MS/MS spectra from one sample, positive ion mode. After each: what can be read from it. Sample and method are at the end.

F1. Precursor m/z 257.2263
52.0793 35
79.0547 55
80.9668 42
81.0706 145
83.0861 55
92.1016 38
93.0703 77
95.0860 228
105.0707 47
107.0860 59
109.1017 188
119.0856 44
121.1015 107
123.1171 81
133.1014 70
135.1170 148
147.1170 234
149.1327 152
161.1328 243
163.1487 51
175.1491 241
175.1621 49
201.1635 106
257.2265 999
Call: Ion formula C19H29+; adduct and structure open. Class: Steroids and steroid derivatives. Retention 215 s. Collision energy 30.
Annotated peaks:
- 79.0547 = C6H7+
- 81.0706 = C6H9+
- 83.0861 = C6H11+
- 93.0703 = C7H9+
- 95.0860 = C7H11+
- 105.0707 = C8H9+
- 107.0860 = C8H11+
- 109.1017 = C8H13+
- 119.0856 = C9H11+
- 121.1015 = C9H13+
- 123.1171 = C9H15+
- 133.1014 = C10H13+
- 135.1170 = C10H15+
- 147.1170 = C11H15+
- 149.1327 = C11H17+
- 161.1328 = C12H17+ (C7H12 lost)
- 163.1487 = C12H19+ (C7H10 lost)
- 175.1491 = C13H19+ (C6H10 lost)
- 257.2265 = C19H29+ (precursor)
Possible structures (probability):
- Androstane-3,17-diol, CC12CCC3C(CCC4CC(O)CCC43C)C1CCC2O as [M+H-2H2O]+ (0.17)
- CC12CCCC1C1CC=C3CC(O)CCC3(C)C1CC2 as [M+H-H2O]+ (0.09)
- CC12CCCC=C1CCC1C2CCC2(C)C(O)CCC12 as [M+H-H2O]+ (0.09)
- not listed (0.65)

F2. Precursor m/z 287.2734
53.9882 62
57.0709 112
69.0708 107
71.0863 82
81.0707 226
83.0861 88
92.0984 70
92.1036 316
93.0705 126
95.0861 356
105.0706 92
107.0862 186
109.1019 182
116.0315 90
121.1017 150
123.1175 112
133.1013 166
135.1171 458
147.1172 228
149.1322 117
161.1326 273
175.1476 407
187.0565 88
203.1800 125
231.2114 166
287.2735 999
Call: Ion formula C21H35+; adduct and structure open. Retention 215 s. Collision energy 30.
Annotated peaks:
- 57.0709 = C4H9+
- 69.0708 = C5H9+
- 71.0863 = C5H11+
- 81.0707 = C6H9+
- 83.0861 = C6H11+
- 93.0705 = C7H9+
- 95.0861 = C7H11+
- 105.0706 = C8H9+
- 107.0862 = C8H11+
- 109.1019 = C8H13+
- 121.1017 = C9H13+
- 123.1175 = C9H15+
- 133.1013 = C10H13+
- 135.1171 = C10H15+
- 147.1172 = C11H15+
- 161.1326 = C12H17+
- 203.1800 = C15H23+ (C6H12 lost)
- 231.2114 = C17H27+ (C4H8 lost)
- 287.2735 = C21H35+ (precursor)

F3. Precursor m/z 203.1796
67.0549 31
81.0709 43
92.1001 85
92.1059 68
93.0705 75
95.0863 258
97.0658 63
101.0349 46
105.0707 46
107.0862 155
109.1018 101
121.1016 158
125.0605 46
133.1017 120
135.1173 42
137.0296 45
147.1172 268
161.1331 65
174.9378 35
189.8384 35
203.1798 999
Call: Ion formula C15H23+; adduct and structure open. Retention 215 s. Collision energy 30.
Annotated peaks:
- 67.0549 = C5H7+
- 81.0709 = C6H9+
- 93.0705 = C7H9+
- 95.0863 = C7H11+
- 105.0707 = C8H9+ (C7H14 lost)
- 107.0862 = C8H11+ (C7H12 lost)
- 109.1018 = C8H13+ (C7H10 lost)
- 121.1016 = C9H13+ (C6H10 lost)
- 133.1017 = C10H13+ (C5H10 lost)
- 135.1173 = C10H15+ (C5H8 lost)
- 147.1172 = C11H15+ (C4H8 lost)
- 161.1331 = C12H17+ (C3H6 lost)
- 203.1798 = C15H23+ (precursor)

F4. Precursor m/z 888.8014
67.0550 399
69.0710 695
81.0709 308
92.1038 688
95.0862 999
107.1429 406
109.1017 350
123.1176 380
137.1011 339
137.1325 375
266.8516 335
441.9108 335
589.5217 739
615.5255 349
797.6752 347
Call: Ion formula C56H106NO6+; adduct and structure open. Class: Glycerolipids. Retention 216 s. Collision energy 30.
Annotated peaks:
- 67.0550 = C5H7+
- 69.0710 = C5H9+
- 81.0709 = C6H9+
- 95.0862 = C7H11+
- 109.1017 = C8H13+
- 123.1176 = C9H15+
- 137.1325 = C10H17+
- 589.5217 = C38H69O4+
- 615.5255 = C39H69NO4+•

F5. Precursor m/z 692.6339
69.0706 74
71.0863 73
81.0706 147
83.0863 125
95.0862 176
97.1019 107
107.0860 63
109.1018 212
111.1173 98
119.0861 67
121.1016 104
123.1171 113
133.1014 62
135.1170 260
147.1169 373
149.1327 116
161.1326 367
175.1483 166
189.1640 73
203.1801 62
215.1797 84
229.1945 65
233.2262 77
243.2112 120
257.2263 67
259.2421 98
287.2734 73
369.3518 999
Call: Lipid: CE 20:3 (C47H78O2, [M+NH4]+). Retention 217 s. Collision energy 30.
Annotated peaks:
- 69.0706 = C5H9+
- 71.0863 = C5H11+
- 81.0706 = C6H9+
- 83.0863 = C6H11+
- 95.0862 = C7H11+
- 97.1019 = C7H13+
- 107.0860 = C8H11+
- 109.1018 = C8H13+
- 111.1173 = C8H15+
- 119.0861 = C9H11+
- 121.1016 = C9H13+
- 123.1171 = C9H15+
- 133.1014 = C10H13+
- 135.1170 = C10H15+
- 147.1169 = C11H15+
- 149.1327 = C11H17+
- 161.1326 = C12H17+
- 175.1483 = C13H19+
- 189.1640 = C14H21+
- 203.1801 = C15H23+
- 215.1797 = C16H23+
- 243.2112 = C18H27+

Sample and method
Species: Homo sapiens
Acquired on: Thermo Q Exactive Orbitrap
Material: melanoma cells
Strain: A375
Method: positive ion mode, C18 reversed phase
Extract: methanol
Sample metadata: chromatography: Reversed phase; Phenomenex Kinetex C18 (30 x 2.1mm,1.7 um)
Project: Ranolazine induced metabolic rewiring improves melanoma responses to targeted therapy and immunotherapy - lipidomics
